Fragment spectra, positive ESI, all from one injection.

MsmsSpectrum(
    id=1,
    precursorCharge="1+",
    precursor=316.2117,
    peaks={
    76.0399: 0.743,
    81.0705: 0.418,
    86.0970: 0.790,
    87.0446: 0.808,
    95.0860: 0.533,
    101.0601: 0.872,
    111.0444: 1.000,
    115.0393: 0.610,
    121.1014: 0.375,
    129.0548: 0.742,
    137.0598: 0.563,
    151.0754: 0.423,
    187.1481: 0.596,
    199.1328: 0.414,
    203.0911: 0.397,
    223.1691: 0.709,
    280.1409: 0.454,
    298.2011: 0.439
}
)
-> C16H30NO5+; most likely C16H29NO5 as [M+H]+. No structure assigned. Likely class: Carboxylic acids and derivatives. Eluted at 2.4 min.
Peak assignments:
76.0399 C2H6NO2+
81.0705 C6H9+
86.0970 C5H12N+
87.0446 C4H7O2+
95.0860 C7H11+
101.0601 C5H9O2+
111.0444 C6H7O2+
115.0393 C5H7O3+
121.1014 C9H13+
129.0548 C6H9O3+
137.0598 C8H9O2+
151.0754 C9H11O2+
187.1481 C14H19+
199.1328 C11H19O3+
203.0911 C9H15O5+
223.1691 C14H23O2+ loss of C2H7NO3
298.2011 C16H28NO4+ loss of H2O
Chance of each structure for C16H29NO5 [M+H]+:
14-(carboxymethylamino)-14-oxotetradecanoic acid, O=C(O)CCCCCCCCCCCCC(=O)NCC(=O)O (in silico) 0.19
something else 0.81

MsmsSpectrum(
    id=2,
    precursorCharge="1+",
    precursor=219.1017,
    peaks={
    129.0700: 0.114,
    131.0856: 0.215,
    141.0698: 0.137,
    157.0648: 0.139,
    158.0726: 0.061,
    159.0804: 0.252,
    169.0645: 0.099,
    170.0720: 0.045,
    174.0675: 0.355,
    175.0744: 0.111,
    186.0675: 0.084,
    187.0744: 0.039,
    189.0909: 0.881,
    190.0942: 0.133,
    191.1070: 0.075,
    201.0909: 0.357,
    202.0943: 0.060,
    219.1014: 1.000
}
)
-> The ion is C13H15O3+. May be an in-source fragment. Eluted at 2.3 min.
Peak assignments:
129.0700 C10H9+ loss of C3H6O3
131.0856 C10H11+ loss of C3H4O3
141.0698 C11H9+ loss of C2H6O3
157.0648 C11H9O+ loss of C2H6O2
159.0804 C11H11O+ loss of C2H4O2
169.0645 C12H9O+ loss of CH6O2
174.0675 C11H10O2+•
189.0909 C12H13O2+ loss of CH2O
191.1070 C12H15O2+ loss of CO
201.0909 C13H13O2+ loss of H2O
219.1014 C13H15O3+ (precursor)

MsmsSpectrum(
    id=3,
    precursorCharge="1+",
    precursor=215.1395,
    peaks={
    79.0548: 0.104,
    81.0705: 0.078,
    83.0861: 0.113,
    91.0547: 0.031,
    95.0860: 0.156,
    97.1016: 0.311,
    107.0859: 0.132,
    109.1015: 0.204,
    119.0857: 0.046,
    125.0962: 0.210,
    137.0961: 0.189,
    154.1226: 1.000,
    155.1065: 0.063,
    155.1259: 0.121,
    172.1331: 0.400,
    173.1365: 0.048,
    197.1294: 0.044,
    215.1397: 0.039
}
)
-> C10H19N2O3+; most likely C10H18N2O3 as [M+H]+. No structure assigned. Eluted at 2.3 min.
Peak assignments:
79.0548 C6H7+
81.0705 C6H9+
83.0861 C6H11+
95.0860 C7H11+
97.1016 C7H13+
107.0859 C8H11+
109.1015 C8H13+
119.0857 C9H11+ loss of CH8N2O3
125.0962 C8H13O+ loss of C2H6N2O2
137.0961 C9H13O+ loss of CH6N2O2
154.1226 C9H16NO+ loss of CH3NO2
155.1065 C9H15O2+ loss of CH4N2O
172.1331 C9H18NO2+ loss of HNCO
197.1294 C10H17N2O2+ loss of H2O
215.1397 C10H19N2O3+ (precursor)
Chance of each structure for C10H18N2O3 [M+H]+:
Dethiobiotin, CC1NC(=O)NC1CCCCCC(=O)O 0.39
2-[1-[(carbamoylamino)methyl]cyclohexyl]acetic acid, NC(=O)NCC1(CC(=O)O)CCCCC1 0.04
something else 0.57

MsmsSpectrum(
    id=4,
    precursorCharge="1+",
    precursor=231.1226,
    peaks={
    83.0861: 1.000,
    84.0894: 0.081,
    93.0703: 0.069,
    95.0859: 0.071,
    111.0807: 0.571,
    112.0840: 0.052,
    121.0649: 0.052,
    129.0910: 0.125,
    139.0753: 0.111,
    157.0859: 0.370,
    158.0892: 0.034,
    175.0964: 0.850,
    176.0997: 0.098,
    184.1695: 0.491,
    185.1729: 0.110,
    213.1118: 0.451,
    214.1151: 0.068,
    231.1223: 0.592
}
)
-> Best ion formula, uncertain: C11H19O5+. Eluted at 2.3 min.
Peak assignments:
83.0861 C6H11+
93.0703 C7H9+
95.0859 C7H11+
111.0807 C7H11O+
121.0649 C8H9O+
129.0910 C7H13O2+
139.0753 C8H11O2+ loss of C3H8O3
157.0859 C8H13O3+ loss of C3H6O2
175.0964 C8H15O4+ loss of C3H4O
213.1118 C11H17O4+ loss of H2O
231.1223 C11H19O5+ (precursor)

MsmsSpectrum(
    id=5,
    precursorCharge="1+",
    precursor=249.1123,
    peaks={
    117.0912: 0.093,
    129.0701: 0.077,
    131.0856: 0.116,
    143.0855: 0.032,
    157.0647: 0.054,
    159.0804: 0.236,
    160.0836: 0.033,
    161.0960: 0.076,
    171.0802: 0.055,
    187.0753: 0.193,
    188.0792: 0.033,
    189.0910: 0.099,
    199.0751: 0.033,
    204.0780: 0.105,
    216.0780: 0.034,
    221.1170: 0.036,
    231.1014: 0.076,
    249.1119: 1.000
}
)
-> The ion is C14H17O4+. Eluted at 2.5 min.
Peak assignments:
117.0912 C6H13O2+
129.0701 C10H9+
131.0856 C10H11+
143.0855 C11H11+
157.0647 C11H9O+ loss of C3H8O3
159.0804 C11H11O+ loss of C3H6O3
161.0960 C11H13O+ loss of C3H4O3
171.0802 C12H11O+ loss of C2H6O3
187.0753 C12H11O2+ loss of C2H6O2
189.0910 C12H13O2+ loss of C2H4O2
199.0751 C13H11O2+ loss of CH6O2
204.0780 C12H12O3+•
216.0780 C13H12O3+•
221.1170 C13H17O3+ loss of CO
231.1014 C14H15O3+ loss of H2O
249.1119 C14H17O4+ (precursor)

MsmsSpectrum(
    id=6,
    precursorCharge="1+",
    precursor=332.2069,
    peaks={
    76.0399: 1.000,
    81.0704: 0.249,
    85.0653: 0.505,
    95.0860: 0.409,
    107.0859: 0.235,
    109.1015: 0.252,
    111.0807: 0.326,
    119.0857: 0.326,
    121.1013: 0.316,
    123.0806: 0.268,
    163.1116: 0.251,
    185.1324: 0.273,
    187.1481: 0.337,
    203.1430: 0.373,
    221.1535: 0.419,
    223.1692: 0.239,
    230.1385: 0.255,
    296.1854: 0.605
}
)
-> C16H30NO6+; most likely C16H29NO6 as [M+H]+. No structure assigned. Eluted at 2.4 min.
Peak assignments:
76.0399 C2H6NO2+
81.0704 C6H9+
85.0653 C5H9O+
95.0860 C7H11+
107.0859 C8H11+
109.1015 C8H13+
111.0807 C7H11O+
119.0857 C9H11+
121.1013 C9H13+
163.1116 C11H15O+
185.1324 C14H17+
187.1481 C14H19+
203.1430 C14H19O+
221.1535 C14H21O2+
223.1692 C14H23O2+
230.1385 C11H20NO4+
296.1854 C16H26NO4+ loss of 2 H2O

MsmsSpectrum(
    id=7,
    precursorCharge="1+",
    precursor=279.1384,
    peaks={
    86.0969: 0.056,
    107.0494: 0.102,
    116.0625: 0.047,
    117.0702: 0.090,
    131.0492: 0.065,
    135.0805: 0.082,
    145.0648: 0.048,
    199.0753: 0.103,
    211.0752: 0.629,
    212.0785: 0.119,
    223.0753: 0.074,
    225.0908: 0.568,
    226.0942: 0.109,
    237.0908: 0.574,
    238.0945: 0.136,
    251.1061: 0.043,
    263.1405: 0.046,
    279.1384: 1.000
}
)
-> The ion is C19H19O2+. Eluted at 2.4 min.
Peak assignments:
107.0494 C7H7O+
117.0702 C9H9+
131.0492 C9H7O+
135.0805 C9H11O+
145.0648 C10H9O+
199.0753 C13H11O2+ loss of C6H8
211.0752 C14H11O2+ loss of C5H8
223.0753 C15H11O2+ loss of C4H8
225.0908 C15H13O2+ loss of C4H6
237.0908 C16H13O2+ loss of C3H6
251.1061 C17H15O2+ loss of C2H4
279.1384 C19H19O2+ (precursor)

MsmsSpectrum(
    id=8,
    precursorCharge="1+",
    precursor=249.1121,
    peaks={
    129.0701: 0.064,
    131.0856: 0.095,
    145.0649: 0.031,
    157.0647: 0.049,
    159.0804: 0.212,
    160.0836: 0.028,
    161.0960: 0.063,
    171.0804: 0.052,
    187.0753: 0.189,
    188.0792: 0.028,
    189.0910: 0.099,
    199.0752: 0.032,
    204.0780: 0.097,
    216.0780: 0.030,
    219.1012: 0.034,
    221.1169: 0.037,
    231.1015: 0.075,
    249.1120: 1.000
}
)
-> The ion is C14H17O4+. May be an in-source fragment. Eluted at 2.4 min.
Peak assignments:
129.0701 C10H9+
131.0856 C10H11+
145.0649 C10H9O+
157.0647 C11H9O+ loss of C3H8O3
159.0804 C11H11O+ loss of C3H6O3
161.0960 C11H13O+ loss of C3H4O3
171.0804 C12H11O+ loss of C2H6O3
187.0753 C12H11O2+ loss of C2H6O2
189.0910 C12H13O2+ loss of C2H4O2
199.0752 C13H11O2+ loss of CH6O2
204.0780 C12H12O3+•
216.0780 C13H12O3+•
219.1012 C13H15O3+ loss of CH2O
221.1169 C13H17O3+ loss of CO
231.1015 C14H15O3+ loss of H2O
249.1120 C14H17O4+ (precursor)

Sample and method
Sample origin: Homo sapiens
Instrument: Q Exactive
Preparation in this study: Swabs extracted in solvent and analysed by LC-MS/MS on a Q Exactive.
Material: skin swab
Area: left
Dataset: MS Group 3 through 3
Accession: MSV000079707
